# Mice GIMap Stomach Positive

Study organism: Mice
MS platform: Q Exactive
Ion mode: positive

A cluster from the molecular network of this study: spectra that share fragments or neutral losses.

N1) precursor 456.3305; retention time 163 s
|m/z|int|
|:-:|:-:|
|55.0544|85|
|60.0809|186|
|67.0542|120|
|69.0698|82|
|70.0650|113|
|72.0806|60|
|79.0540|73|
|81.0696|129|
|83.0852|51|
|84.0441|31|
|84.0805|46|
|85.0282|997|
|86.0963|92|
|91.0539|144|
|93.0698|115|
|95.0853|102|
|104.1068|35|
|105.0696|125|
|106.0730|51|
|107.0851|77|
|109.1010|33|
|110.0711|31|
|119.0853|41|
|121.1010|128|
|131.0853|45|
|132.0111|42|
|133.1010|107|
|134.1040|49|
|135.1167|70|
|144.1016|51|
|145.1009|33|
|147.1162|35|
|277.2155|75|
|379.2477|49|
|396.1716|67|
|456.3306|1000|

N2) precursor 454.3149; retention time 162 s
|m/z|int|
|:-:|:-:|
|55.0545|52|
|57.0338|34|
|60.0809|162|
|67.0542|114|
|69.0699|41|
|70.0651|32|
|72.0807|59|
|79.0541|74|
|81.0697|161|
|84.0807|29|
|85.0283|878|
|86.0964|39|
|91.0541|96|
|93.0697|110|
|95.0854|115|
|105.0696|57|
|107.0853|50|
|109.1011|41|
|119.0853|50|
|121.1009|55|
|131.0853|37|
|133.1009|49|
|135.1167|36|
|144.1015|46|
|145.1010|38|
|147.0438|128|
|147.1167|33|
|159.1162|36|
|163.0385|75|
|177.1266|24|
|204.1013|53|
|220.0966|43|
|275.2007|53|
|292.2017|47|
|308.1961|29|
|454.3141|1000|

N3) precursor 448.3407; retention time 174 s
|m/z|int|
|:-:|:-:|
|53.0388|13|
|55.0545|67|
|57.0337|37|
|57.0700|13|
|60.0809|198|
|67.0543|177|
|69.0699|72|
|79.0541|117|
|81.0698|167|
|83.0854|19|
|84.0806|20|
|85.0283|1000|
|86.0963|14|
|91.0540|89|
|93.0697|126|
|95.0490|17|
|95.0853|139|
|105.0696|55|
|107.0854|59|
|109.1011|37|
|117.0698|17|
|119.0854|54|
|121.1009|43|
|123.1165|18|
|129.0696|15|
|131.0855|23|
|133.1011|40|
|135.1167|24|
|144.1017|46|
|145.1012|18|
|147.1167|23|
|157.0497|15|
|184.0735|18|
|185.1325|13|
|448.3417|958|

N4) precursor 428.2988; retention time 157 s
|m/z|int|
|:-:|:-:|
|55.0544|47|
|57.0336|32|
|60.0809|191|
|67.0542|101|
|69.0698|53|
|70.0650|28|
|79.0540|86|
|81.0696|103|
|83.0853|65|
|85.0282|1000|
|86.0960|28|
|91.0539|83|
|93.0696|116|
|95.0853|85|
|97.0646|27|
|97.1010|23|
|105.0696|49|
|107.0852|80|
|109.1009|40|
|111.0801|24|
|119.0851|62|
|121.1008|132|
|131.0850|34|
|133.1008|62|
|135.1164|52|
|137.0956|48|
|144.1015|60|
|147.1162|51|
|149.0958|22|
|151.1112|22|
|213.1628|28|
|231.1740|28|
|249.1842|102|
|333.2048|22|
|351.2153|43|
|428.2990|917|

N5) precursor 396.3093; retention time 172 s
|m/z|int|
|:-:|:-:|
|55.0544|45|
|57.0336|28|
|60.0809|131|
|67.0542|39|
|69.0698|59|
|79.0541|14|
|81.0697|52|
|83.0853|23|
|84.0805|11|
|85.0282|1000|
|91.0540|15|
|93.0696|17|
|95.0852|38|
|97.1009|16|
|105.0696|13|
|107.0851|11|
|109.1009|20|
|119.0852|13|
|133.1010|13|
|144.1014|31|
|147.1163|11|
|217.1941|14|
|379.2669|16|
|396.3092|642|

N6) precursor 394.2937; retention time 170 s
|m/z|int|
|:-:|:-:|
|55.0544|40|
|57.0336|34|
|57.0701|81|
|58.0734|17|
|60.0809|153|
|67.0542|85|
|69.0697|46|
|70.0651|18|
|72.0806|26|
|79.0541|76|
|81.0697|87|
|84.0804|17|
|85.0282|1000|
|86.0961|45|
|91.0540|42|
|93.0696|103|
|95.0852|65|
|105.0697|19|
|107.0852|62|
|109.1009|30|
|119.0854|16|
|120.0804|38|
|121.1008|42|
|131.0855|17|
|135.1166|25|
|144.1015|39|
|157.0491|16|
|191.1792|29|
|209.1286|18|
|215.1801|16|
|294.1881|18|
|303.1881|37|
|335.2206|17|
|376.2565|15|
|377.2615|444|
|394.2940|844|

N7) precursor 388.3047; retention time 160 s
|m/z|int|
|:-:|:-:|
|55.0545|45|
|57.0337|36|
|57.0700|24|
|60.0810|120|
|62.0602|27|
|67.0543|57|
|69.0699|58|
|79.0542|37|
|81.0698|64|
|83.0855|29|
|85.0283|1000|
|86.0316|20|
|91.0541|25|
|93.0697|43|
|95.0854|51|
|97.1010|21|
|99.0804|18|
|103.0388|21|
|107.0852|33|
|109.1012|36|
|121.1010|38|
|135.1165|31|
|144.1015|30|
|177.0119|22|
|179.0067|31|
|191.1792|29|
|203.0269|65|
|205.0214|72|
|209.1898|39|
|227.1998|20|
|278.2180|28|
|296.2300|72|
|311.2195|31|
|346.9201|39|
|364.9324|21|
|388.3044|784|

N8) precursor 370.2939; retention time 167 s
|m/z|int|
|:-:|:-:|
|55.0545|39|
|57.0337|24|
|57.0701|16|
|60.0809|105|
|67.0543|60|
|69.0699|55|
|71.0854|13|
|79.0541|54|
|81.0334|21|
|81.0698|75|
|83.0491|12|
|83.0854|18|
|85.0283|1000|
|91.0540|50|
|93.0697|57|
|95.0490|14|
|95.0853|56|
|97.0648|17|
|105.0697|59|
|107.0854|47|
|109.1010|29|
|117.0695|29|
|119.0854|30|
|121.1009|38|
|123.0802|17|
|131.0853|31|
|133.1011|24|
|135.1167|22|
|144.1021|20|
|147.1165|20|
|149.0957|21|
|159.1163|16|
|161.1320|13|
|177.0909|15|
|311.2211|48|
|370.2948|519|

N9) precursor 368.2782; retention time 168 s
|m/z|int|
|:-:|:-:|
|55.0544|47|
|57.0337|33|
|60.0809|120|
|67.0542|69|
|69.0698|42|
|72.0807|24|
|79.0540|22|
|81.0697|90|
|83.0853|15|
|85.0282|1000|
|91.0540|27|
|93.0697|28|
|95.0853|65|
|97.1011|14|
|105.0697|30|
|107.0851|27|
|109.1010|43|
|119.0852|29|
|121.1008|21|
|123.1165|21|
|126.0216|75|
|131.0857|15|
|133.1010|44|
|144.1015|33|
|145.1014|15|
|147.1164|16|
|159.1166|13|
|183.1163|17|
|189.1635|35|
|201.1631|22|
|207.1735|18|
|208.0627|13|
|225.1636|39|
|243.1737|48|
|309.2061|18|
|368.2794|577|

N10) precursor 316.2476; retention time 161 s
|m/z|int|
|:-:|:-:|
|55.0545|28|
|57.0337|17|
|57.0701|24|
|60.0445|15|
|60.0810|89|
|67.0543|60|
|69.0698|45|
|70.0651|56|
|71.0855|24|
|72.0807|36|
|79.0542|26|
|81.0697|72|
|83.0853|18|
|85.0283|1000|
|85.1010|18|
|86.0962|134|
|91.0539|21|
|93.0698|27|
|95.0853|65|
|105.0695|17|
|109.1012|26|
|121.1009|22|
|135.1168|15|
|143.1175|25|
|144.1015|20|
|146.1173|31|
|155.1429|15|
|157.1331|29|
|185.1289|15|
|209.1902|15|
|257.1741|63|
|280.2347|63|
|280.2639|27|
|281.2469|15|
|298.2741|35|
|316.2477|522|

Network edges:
N3 vs N8: delta m/z 78.0468, +C6H6
N4 vs N8: delta m/z 58.0049, +C2H2O2
N8 vs N9: delta m/z 2.0157, +H2
N2 vs N8: delta m/z 84.0210, +C4H4O2
N1 vs N8: delta m/z 86.0367, +C4H6O2
N7 vs N8: delta m/z 18.0108, +H2O
N6 vs N8: delta m/z 23.9998, +C2
N3 vs N5: delta m/z 52.0313, +C4H4
N3 vs N10: delta m/z 132.0931, +C10H12

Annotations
N8: acylcarnitine; CAR 14:1; C21H39NO4; [M+H]+. The chain is known only by its carbons and double bonds.
N3: CAR 20:4, C27H45NO4, [M+H]+ (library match).
N4: Fragments are those of a acylcarnitine. Mass fits CAR 16:2;O2, C23H41NO6, as [M+H]+.
N9: Lipid: CAR 14:2 (C21H37NO4, [M+H]+).
N2: Fragments are those of a acylcarnitine. Mass fits CAR 18:3;O2, C25H43NO6, as [M+H]+. Only the carbons, unsaturation and extra oxygens of the chain are known.
N1: CAR 18:2;O2, C25H45NO6, [M+H]+; acylcarnitine by its class-specific fragments.
N7: [M+H]+ of CAR 14:0;O, C21H41NO5 (rule-based lipid annotation). Only the carbons, unsaturation and extra oxygens of the chain are known.
N6: Main product ions: 93.0696 C7H9+, 85.0282 C4H5O2+, 81.0697 C6H9+, 60.0809 C3H10N+. Lipid: CAR 16:3 (C23H39NO4, [M+H]+).
N5: Peaks explained: 85.0282 C4H5O2+, 60.0809 C3H10N+. [M+H]+ of CAR 16:2, C23H41NO4 (rule-based lipid annotation). Double-bond position and branching are not determined.
N10: Fragments are those of a acylcarnitine. Mass fits CAR 10:0, C17H33NO4, as [M+H]+. Branching and the place of the chain on the backbone are not determined.
